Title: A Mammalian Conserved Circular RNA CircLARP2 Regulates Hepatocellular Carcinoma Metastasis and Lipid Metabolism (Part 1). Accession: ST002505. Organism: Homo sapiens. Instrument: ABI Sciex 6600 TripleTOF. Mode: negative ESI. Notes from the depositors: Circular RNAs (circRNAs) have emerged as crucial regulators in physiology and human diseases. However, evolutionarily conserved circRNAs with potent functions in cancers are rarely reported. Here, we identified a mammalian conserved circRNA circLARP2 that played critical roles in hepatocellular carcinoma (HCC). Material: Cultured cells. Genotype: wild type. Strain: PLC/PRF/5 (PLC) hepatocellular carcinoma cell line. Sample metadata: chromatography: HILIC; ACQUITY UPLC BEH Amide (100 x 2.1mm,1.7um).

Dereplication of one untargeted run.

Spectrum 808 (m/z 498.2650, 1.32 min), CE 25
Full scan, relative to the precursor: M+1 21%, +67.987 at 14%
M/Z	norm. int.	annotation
78.9583	33
140.0115	47	C2H7NO4P-
153.0376	23
196.0376	177	C5H11NO5P-
203.1802	36
214.0239	43
214.0484	135	C5H13NO6P-
226.9327	32
237.2313	24
257.2277	197	C19H29-
294.8867	81
301.2184	1000	C20H29O2-
304.9174	32
310.1484	27
417.4329	26
488.2411	26
498.2643	297	precursor
What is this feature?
Fragments are those of a lysophosphatidylethanolamine. Mass fits LPE 20:5, C25H42NO7P, as [M-H]-.

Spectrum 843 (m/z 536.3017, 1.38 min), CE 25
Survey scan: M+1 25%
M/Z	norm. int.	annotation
92.9448	182
97.8613	211
98.0824	195
112.9850	420
213.9582	332
213.9799	382
251.2021	1000	C16H27O2-
301.9446	392
476.2816	423
Identity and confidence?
lysophosphatidylcholine; LPC 16:2; C24H46NO7P; [M+HCOO]-.

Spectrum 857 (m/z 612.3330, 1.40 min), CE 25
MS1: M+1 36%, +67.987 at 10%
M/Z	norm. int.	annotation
78.9580	22
107.0854	12
119.0872	12
135.1179	14
136.8559	13
152.9958	35
168.0429	36
177.1657	16
224.0697	220	C7H15NO5P-
229.1973	71	C17H25-
242.0805	88	C7H17NO6P-
249.1872	22
283.2442	437	C21H31-
327.2343	1000	C22H31O2-
408.8771	21
445.8425	15
552.3115	961	C29H47NO7P-
Which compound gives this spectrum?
Lipid: LPC 22:6 (C30H50NO7P, [M+HCOO]-).
